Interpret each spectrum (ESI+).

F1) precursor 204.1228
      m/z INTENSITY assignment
   60.081        17 C3H10N+ protonated trimethylamine
   85.029       100 C4H5O2+ acylcarnitine marker
   86.032         5
  144.102         3 C7H14NO2+ (loss of C2H4O2)
  145.049        13 C6H9O4+ (piece *CC(CC(=O)O)OC(C)=O)
  204.123        36 C9H18NO4+ precursor
Call: [M]+ of Acetylcarnitine (C9H18NO4); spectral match. CC(=O)OC(CC(=O)O)C[N+](C)(C)C In shorthand, CAR 2:0. Regioisomers cannot be ruled out by MS2. Eluted at 19 s.

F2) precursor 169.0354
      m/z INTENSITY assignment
   55.030         1
   70.041         1
   98.035         2 C3H4N3O+ (loss of C2HNO2)
   99.019         1 C3H3N2O2+ (loss of C2H2N2O)
  123.055         1
  124.087         1
  126.030        15 C4H4N3O2+ (loss of HNCO)
  141.040        22 C4H5N4O2+ (loss of CO)
  142.044         1
  144.040         1
  152.009         8
  169.035       100 C5H5N4O3+ precursor
Call: Level 2: Uric acid | C5H4N4O3 | [M+H]+ | O=c1[nH]c(=O)c2[nH]c(=O)[nH]c2[nH]1. Eluted at 20 s.

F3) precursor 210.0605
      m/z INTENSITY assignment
  111.008         5 C5H3O3+ (loss of CH9NO4)
  129.018       100 C5H5O4+ (loss of CH7NO3)
  130.022         7
  139.002        22
  147.029        42 C5H7O5+ (loss of CH5NO2)
  157.013        42 C6H5O5+ (loss of 2 H2O + NH3)
  158.017         3
  175.023         9 C6H7O6+ (loss of H2O + NH3)
Call: Citric acid, C6H8O7, [M+NH4]+, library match (level 2). SMILES C(O)(CC(=O)O)(CC(=O)O)C(=O)O Stereochemistry is not determined. Eluted at 20 s.

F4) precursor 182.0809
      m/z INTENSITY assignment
   91.055         6 C7H7+ (loss of C2H5NO3)
  113.964         8
  119.049        21 C8H7O+ (loss of CH5NO2)
  123.044        35 C7H7O2+ (loss of C2H5NO)
  124.047         3
  136.076       100 C8H10NO+ (loss of CH2O2)
  137.079        10
  147.044        19 C9H7O2+ (loss of H2O + NH3)
  165.054        41 C9H9O3+ (loss of NH3)
  166.058         5
  182.081         4 C9H12NO3+ precursor
Call: [M+H]+, C9H11NO3, NC(Cc1ccc(O)cc1)C(=O)O, Tyrosine [level 2]. Eluted at 21 s.

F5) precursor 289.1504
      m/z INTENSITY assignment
   72.081        82 C4H10N+
   87.056        23 C3H7N2O+
   99.056        11 C4H7N2O+
  115.050        52 C4H7N2O2+
  118.086        68 C5H12NO2+
  127.050        23 C5H7N2O2+
  129.102        91 C6H13N2O+
  157.097        15 C7H13N2O2+
  159.028        43 C4H5N3O4+•
  164.920        36
  172.072        34 C6H10N3O3+
  175.107       100 C7H15N2O3+
  242.113        10 C10H16N3O4+ (loss of CH5NO)
  271.140        15 C11H19N4O4+ (loss of H2O)
Call: Likely formula C11H20N4O5 ([M+H]+, ion C11H21N4O5+). Confidence 0.99. Eluted at 24 s.
Chance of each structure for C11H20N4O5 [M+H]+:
  0.22 CC(C)C(NC(=O)CNC(=O)CNC(=O)CN)C(=O)O (in silico)
  0.78 none of these

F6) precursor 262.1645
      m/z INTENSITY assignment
   60.081        12 C3H10N+
   80.948         8
   85.029       100 C4H5O2+
   86.097         5 C5H12N+
   96.898         5
  124.903         7
  136.076         8 C8H10NO+
  142.938        17
  144.102         7 C7H14NO2+
  145.049        22 C6H9O4+
  164.920        32
  216.032         6
  246.132         8
  262.165        92 C12H24NO5+ precursor
Call: [M+H]+ of CAR 5:0;O, C12H23NO5 (rule-based lipid annotation). Eluted at 25 s.

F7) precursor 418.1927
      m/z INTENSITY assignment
   72.081       100 C4H10N+
   84.045        14 C4H6NO+
  115.050        14 C4H7N2O2+
  118.086        76 C5H12NO2+
  129.102        38 C6H13N2O+
  169.061        57 C7H9N2O3+
  175.108        47 C7H15N2O3+
  181.061        12 C8H9N2O3+
  198.087        32 C8H12N3O3+
  232.129        18 C9H18N3O4+
  238.082        26 C10H12N3O4+
  255.108        23
  283.103        23 C11H15N4O5+
  354.177        17 C15H24N5O5+ (loss of CH2O2 + H2O)
Call: Likely formula C16H27N5O8 ([M+H]+, ion C16H28N5O8+). Confidence 1.00. Eluted at 25 s.
Chance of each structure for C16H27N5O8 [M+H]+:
  0.21 CC(C)C(NC(=O)CNC(=O)CNC(=O)CNC(=O)C(N)CCC(=O)O)C(=O)O (in silico)
  0.79 none of these

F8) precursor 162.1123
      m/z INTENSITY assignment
   60.081        21 C3H10N+
   69.034        11 C4H5O+ (loss of C3H11NO2)
   84.960        17
   85.029        10 C4H5O2+ (loss of C3H11NO)
   99.044         6 C5H7O2+ (loss of C2H9NO)
  102.092         6 C5H12NO+ (loss of C2H4O2)
  102.970         4
  103.039        29 C4H7O3+ (loss of C3H9N)
  116.972         4
  117.055        15 C5H9O3+ (loss of C2H7N)
  117.980         4
  128.951         3
  139.982         8
  162.112       100 C7H16NO3+ precursor
Call: Ion formula C7H16NO3+; adduct and structure open. Confidence 0.97. Eluted at 26 s.

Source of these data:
Sample origin: Homo sapiens
MS platform: Q Exactive
Material: blood plasma
Title: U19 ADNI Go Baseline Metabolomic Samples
